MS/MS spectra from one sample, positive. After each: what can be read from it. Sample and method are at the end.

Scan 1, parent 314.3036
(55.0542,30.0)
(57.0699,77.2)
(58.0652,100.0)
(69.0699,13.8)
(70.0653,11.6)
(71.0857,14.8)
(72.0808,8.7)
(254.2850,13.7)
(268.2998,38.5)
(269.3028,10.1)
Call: Likely formula C19H39NO2 ([M+H]+, ion C19H40NO2+). Retention time: 10.7 min.
Peaks: 55.0542 C4H7+; 57.0699 C4H9+; 58.0652 C3H8N+; 69.0699 C5H9+; 70.0653 C4H8N+; 71.0857 C5H11+; 72.0808 C4H10N+; 254.2850 C17H36N+ (C2H4O2 lost); 268.2998 C18H38N+ (CH2O2 lost)

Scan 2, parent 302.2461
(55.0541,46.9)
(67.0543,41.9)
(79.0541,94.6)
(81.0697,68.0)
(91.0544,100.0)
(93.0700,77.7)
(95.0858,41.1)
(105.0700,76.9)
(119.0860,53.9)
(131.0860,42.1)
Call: The ion is C20H32NO+. Retention time: 10.6 min.
Peaks: 55.0541 C4H7+; 67.0543 C5H7+; 79.0541 C6H7+; 81.0697 C6H9+; 91.0544 C7H7+; 93.0700 C7H9+; 95.0858 C7H11+; 105.0700 C8H9+; 119.0860 C9H11+; 131.0860 C10H11+

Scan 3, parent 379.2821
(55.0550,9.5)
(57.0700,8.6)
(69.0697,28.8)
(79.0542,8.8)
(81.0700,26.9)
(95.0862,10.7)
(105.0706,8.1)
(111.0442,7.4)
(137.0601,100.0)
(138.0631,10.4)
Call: The ion is C23H39O4+. Retention time: 11.5 min.
Peaks: 55.0550 C4H7+; 57.0700 C4H9+; 69.0697 C5H9+; 79.0542 C6H7+; 81.0700 C6H9+; 95.0862 C7H11+; 105.0706 C8H9+; 111.0442 C6H7O2+; 137.0601 C8H9O2+

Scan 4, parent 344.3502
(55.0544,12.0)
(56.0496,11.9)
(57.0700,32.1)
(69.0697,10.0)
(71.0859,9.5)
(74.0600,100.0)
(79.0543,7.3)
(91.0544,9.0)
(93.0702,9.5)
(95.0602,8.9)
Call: Likely formula C21H45NO2 ([M+H]+, ion C21H46NO2+). Retention time: 10.2 min.
Peaks: 55.0544 C4H7+; 56.0496 C3H6N+; 57.0700 C4H9+; 69.0697 C5H9+; 71.0859 C5H11+; 74.0600 C3H8NO+; 79.0543 C6H7+; 93.0702 C7H9+

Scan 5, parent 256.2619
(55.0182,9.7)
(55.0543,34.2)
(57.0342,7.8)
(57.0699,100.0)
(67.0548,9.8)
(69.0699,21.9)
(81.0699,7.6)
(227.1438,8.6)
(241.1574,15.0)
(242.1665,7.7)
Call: The ion is C16H34NO+. Retention time: 11.2 min.
Peaks: 55.0182 C3H3O+; 55.0543 C4H7+; 57.0342 C3H5O+; 57.0699 C4H9+; 67.0548 C5H7+; 69.0699 C5H9+; 81.0699 C6H9+

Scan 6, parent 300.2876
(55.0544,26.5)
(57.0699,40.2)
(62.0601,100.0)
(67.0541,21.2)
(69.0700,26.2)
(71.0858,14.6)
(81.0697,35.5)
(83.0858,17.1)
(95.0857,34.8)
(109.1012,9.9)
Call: Level 3: NAE 16:0 | C18H37NO2 | [M+H]+. Retention time: 10.8 min.
Peaks: 55.0544 C4H7+; 57.0699 C4H9+; 62.0601 C2H8NO+; 67.0541 C5H7+; 69.0700 C5H9+; 71.0858 C5H11+; 81.0697 C6H9+; 83.0858 C6H11+; 95.0857 C7H11+; 109.1012 C8H13+

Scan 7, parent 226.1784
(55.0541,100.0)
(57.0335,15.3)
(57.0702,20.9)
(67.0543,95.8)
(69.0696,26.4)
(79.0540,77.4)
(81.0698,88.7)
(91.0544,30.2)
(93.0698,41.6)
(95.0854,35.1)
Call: The ion is C13H24NO2+. Retention time: 12.0 min.
Peaks: 55.0541 C4H7+; 57.0335 C3H5O+; 57.0702 C4H9+; 67.0543 C5H7+; 69.0696 C5H9+; 79.0540 C6H7+; 81.0698 C6H9+; 91.0544 C7H7+; 93.0698 C7H9+; 95.0854 C7H11+

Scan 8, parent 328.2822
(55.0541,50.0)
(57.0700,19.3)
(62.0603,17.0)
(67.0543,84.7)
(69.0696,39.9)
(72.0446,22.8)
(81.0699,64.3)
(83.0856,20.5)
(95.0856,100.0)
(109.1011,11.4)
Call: Level 3: related to the [M+H]+ ion of 1,2-dihydroxyheptadec-16-en-4-yl acetate, C=CCCCCCCCCCCCC(CC(O)CO)OC(C)=O, with +HN -O (-0.9840 Da). Ion C19H38NO3+, neutral C19H37NO3. Suggests O replaced by NH (such as acid to amide). The scaffold is a hypothesis. Retention time: 10.9 min.
Peaks: 55.0541 C4H7+; 57.0700 C4H9+; 67.0543 C5H7+; 69.0696 C5H9+; 81.0699 C6H9+; 83.0856 C6H11+; 95.0856 C7H11+; 109.1011 C8H13+

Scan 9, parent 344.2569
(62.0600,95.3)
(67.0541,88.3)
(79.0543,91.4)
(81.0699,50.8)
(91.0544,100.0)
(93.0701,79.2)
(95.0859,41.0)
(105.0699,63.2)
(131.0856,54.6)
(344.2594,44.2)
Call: Level 3: NAE 20:6 | C22H33NO2 | [M+H]+. The chain is known only by its carbons and double bonds. Retention time: 10.3 min.
Peaks: 62.0600 C2H8NO+; 67.0541 C5H7+; 79.0543 C6H7+; 81.0699 C6H9+; 91.0544 C7H7+; 93.0701 C7H9+; 95.0859 C7H11+; 105.0699 C8H9+; 131.0856 C10H11+; 344.2594 precursor

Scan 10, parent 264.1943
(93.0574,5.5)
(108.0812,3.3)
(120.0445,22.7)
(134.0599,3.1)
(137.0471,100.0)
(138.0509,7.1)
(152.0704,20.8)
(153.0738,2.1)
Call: Likely formula C16H25NO2 ([M+H]+, ion C16H26NO2+). Likely class: Benzene and substituted derivatives. Retention time: 11.0 min.
Peaks: 120.0445 C7H6NO+; 137.0471 C7H7NO2+•; 152.0704 C8H10NO2+
Possible structures for C16H25NO2 [M+H]+ (probability): 2-ethylhexyl 4-(methylamino)benzoate, CCCCC(CC)COC(=O)c1ccc(NC)cc1 0.30; octan-2-yl 4-(methylamino)benzoate, CCCCCCC(C)OC(=O)c1ccc(NC)cc1 0.08; something else 0.62

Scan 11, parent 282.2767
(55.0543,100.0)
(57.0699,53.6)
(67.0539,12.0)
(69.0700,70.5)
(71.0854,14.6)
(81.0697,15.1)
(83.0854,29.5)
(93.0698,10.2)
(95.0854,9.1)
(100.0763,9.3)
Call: The ion is C18H36NO+. Likely class: Fatty Acyls. Retention time: 11.8 min.
Peaks: 55.0543 C4H7+; 57.0699 C4H9+; 67.0539 C5H7+; 69.0700 C5H9+; 71.0854 C5H11+; 81.0697 C6H9+; 83.0854 C6H11+; 93.0698 C7H9+; 95.0854 C7H11+; 100.0763 C5H10NO+

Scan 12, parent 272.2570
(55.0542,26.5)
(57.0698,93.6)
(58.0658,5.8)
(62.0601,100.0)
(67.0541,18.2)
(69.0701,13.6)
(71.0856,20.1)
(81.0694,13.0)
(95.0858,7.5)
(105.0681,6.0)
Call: Lipid: NAE 14:0 (C16H33NO2, [M+H]+). Retention time: 10.3 min.
Peaks: 55.0542 C4H7+; 57.0698 C4H9+; 58.0658 C3H8N+; 62.0601 C2H8NO+; 67.0541 C5H7+; 69.0701 C5H9+; 71.0856 C5H11+; 81.0694 C6H9+; 95.0858 C7H11+

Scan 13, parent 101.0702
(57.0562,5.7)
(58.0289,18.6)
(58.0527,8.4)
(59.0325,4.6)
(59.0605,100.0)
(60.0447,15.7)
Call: The ion is C4H9N2O+. Retention time: 11.8 min.
Peaks: 58.0289 C2H4NO+ (C2H5N lost); 59.0605 C2H7N2+ (C2H2O lost); 60.0447 C2H6NO+ (C2H3N lost)

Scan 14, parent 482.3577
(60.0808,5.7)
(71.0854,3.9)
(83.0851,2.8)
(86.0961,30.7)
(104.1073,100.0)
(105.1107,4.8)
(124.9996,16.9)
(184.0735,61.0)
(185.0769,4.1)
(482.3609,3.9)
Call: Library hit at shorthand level: LPC O-16:0 | C24H52NO6P | [M+H]+. Retention time: 10.1 min.
Peaks: 60.0808 C3H10N+; 71.0854 C5H11+; 86.0961 C5H12N+; 104.1073 C5H14NO+; 124.9996 C2H6O4P+; 184.0735 C5H15NO4P+; 482.3609 precursor

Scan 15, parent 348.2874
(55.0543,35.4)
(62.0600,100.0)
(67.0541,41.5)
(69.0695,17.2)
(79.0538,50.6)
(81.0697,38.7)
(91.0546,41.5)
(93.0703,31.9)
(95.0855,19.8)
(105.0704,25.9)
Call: Lipid: NAE 20:4 (C22H37NO2, [M+H]+). Retention time: 10.9 min.
Peaks: 55.0543 C4H7+; 62.0600 C2H8NO+; 67.0541 C5H7+; 69.0695 C5H9+; 79.0538 C6H7+; 81.0697 C6H9+; 91.0546 C7H7+; 93.0703 C7H9+; 95.0855 C7H11+; 105.0704 C8H9+

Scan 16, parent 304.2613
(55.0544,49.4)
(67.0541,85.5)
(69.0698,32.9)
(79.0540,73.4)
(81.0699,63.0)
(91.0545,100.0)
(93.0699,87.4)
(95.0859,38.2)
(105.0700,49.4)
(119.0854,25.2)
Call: The ion is C20H34NO+. Retention time: 11.1 min.
Peaks: 55.0544 C4H7+; 67.0541 C5H7+; 69.0698 C5H9+; 79.0540 C6H7+; 81.0699 C6H9+; 91.0545 C7H7+; 93.0699 C7H9+; 95.0859 C7H11+; 105.0700 C8H9+; 119.0854 C9H11+

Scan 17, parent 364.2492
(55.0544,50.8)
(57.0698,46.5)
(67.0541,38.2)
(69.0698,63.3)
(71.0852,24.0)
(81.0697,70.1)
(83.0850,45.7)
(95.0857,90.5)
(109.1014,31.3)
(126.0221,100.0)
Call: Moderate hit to Tau-C16:0, C(CCCCCCCCCCCCCC)C(=O)NCCS(=O)(=O)O; C18H37NO4S as [M+H]+. The formula is firmer than the structure. The spectrum does not place double bonds or branches. Compound class: Lipids and lipid-like molecules / Fatty Acyls. Retention time: 10.7 min.
Peaks: 55.0544 C4H7+; 57.0698 C4H9+; 67.0541 C5H7+; 69.0698 C5H9+; 71.0852 C5H11+; 81.0697 C6H9+; 83.0850 C6H11+; 95.0857 C7H11+; 109.1014 C8H13+; 126.0221 C2H8NO3S+

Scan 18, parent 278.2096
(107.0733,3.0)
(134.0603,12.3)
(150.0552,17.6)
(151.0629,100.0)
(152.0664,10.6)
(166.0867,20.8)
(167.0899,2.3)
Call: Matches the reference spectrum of 2-Ethylhexyl 4-(dimethylamino)benzoate. Formula C17H27NO2, ion [M+H]+, structure CCCCC(CC)COC(=O)c1ccc(N(C)C)cc1. The spectrum does not separate it from Terbucarb (CNC(=O)Oc1c(C(C)(C)C)cc(C)cc1C(C)(C)C). Retention time: 11.6 min.
Peaks: 134.0603 C8H8NO+; 150.0552 C8H8NO2+; 151.0629 C8H9NO2+•; 166.0867 C9H12NO2+

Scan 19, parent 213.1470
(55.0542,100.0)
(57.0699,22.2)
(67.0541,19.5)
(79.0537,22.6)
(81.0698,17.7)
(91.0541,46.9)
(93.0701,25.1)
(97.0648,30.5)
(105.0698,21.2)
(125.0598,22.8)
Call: Likely formula C12H20O3 ([M+H]+, ion C12H21O3+). Retention time: 9.4 min.
Peaks: 55.0542 C4H7+; 57.0699 C4H9+; 67.0541 C5H7+; 79.0537 C6H7+; 81.0698 C6H9+; 91.0541 C7H7+; 93.0701 C7H9+; 97.0648 C6H9O+; 105.0698 C8H9+; 125.0598 C7H9O2+ (C5H12O lost)

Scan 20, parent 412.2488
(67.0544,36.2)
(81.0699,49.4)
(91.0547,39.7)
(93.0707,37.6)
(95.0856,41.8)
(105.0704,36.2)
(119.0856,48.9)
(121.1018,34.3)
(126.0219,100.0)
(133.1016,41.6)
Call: Level 3: C22H37NO4S | [M+H]+ | FA 20:4 amide of taurine or isomer. Belongs to N-acyl amide. Retention time: 11.2 min.
Peaks: 67.0544 C5H7+; 81.0699 C6H9+; 91.0547 C7H7+; 93.0707 C7H9+; 95.0856 C7H11+; 105.0704 C8H9+; 119.0856 C9H11+; 121.1018 C9H13+; 126.0219 C2H8NO3S+; 133.1016 C10H13+

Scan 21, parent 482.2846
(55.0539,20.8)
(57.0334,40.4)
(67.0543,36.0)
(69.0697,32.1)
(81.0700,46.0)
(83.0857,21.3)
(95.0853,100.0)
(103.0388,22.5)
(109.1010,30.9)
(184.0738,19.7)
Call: The ion is C22H45NO8P+. Retention time: 9.0 min.
Peaks: 55.0539 C4H7+; 57.0334 C3H5O+; 67.0543 C5H7+; 69.0697 C5H9+; 81.0700 C6H9+; 83.0857 C6H11+; 95.0853 C7H11+; 103.0388 C4H7O3+; 109.1010 C8H13+; 184.0738 C5H15NO4P+

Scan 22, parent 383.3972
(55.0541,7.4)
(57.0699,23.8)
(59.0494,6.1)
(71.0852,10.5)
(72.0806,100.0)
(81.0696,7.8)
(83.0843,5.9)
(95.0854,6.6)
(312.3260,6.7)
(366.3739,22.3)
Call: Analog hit: putrescine-C18:0 | CCCCCCCCCCCCCCCCCC(=O)NCCCCN | [M+H]+ | delta +28.0313 | +C2H4. Likely C24H50N2O, observed as [M+H]+. Reads as C2H4 more (chain two carbons longer, or two methyls). The formula is firmer than the structure. Retention time: 10.3 min.
Peaks: 55.0541 C4H7+; 57.0699 C4H9+; 71.0852 C5H11+; 72.0806 C4H10N+; 81.0696 C6H9+; 95.0854 C7H11+; 312.3260 C20H42NO+ (C4H9N lost); 366.3739 C24H48NO+ (NH3 lost)

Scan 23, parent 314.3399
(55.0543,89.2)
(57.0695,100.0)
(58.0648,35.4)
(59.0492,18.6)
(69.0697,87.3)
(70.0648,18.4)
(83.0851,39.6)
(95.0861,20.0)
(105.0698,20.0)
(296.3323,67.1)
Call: Likely formula C20H43NO ([M+H]+, ion C20H44NO+). Retention time: 10.0 min.
Peaks: 55.0543 C4H7+; 57.0695 C4H9+; 58.0648 C3H8N+; 59.0492 C3H7O+; 69.0697 C5H9+; 70.0648 C4H8N+; 83.0851 C6H11+; 95.0861 C7H11+; 296.3323 C20H42N+ (H2O lost)

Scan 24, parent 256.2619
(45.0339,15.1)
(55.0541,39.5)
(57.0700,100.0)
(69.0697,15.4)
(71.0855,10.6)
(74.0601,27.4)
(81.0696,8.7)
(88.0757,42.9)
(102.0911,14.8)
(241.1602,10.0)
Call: Likely formula C16H33NO ([M+H]+, ion C16H34NO+). Retention time: 11.6 min.
Peaks: 45.0339 C2H5O+; 55.0541 C4H7+; 57.0700 C4H9+; 69.0697 C5H9+; 71.0855 C5H11+; 74.0601 C3H8NO+; 81.0696 C6H9+; 88.0757 C4H10NO+; 102.0911 C5H12NO+
Possible structures for C16H33NO [M+H]+ (probability): Palmitamide, CCCCCCCCCCCCCCCC(N)=O 0.08; something else 0.92

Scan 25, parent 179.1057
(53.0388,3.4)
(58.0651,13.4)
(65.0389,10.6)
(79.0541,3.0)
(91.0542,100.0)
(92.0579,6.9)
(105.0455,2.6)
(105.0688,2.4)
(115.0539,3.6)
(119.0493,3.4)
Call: Likely formula C11H14O2 ([M+H]+, ion C11H15O2+). Likely class: Benzene and substituted derivatives. Retention time: 11.1 min.
Peaks: 65.0389 C5H5+; 91.0542 C7H7+ (C4H8O2 lost)
Possible structures for C11H14O2 [M+H]+ (probability): Benzyl isobutyrate, CC(C)C(=O)OCc1ccccc1 0.34; Propyl phenylacetate, CCCOC(=O)Cc1ccccc1 0.08; Isopropyl phenylacetate, CC(C)OC(=O)Cc1ccccc1 0.07; something else 0.51

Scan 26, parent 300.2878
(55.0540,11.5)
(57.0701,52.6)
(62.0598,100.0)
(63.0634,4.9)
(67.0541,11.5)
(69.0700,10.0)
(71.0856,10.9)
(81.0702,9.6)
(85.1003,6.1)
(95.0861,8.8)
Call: NAE 16:0, C18H37NO2, [M+H]+; N-acylethanolamine by its class-specific fragments. Retention time: 11.3 min.
Peaks: 55.0540 C4H7+; 57.0701 C4H9+; 62.0598 C2H8NO+; 67.0541 C5H7+; 69.0700 C5H9+; 71.0856 C5H11+; 81.0702 C6H9+; 85.1003 C6H13+; 95.0861 C7H11+

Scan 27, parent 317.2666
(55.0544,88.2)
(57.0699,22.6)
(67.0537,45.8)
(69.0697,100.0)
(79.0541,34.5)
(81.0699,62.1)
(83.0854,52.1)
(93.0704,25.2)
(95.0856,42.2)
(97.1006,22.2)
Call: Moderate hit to 9,10-Dihydroxystearic acid, CCCCCCCCC(O)C(O)CCCCCCCC(=O)O; C18H36O4 as [M+H]+. The formula is firmer than the structure. Chain, branch and double-bond positions are not determined. Retention time: 9.6 min.
Peaks: 55.0544 C4H7+; 57.0699 C4H9+; 67.0537 C5H7+; 69.0697 C5H9+; 81.0699 C6H9+; 83.0854 C6H11+; 95.0856 C7H11+; 97.1006 C7H13+

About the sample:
Source: Scopalina hapalia
Preparation in this study: Lyophilized sponge extracted with CH2Cl2/CH3OH (1:1), nonpolar lipids removed, fractionated by MPLC; UHPLC-HRMS/MS in positive mode on a Bruker instrument.
Run details: material: marine sponge; method: UHPLC-HRMS/MS positive mode; extract: dichloromethane-methanol (1:1) crude extract
Data set: Scopalina crude extracts
MassIVE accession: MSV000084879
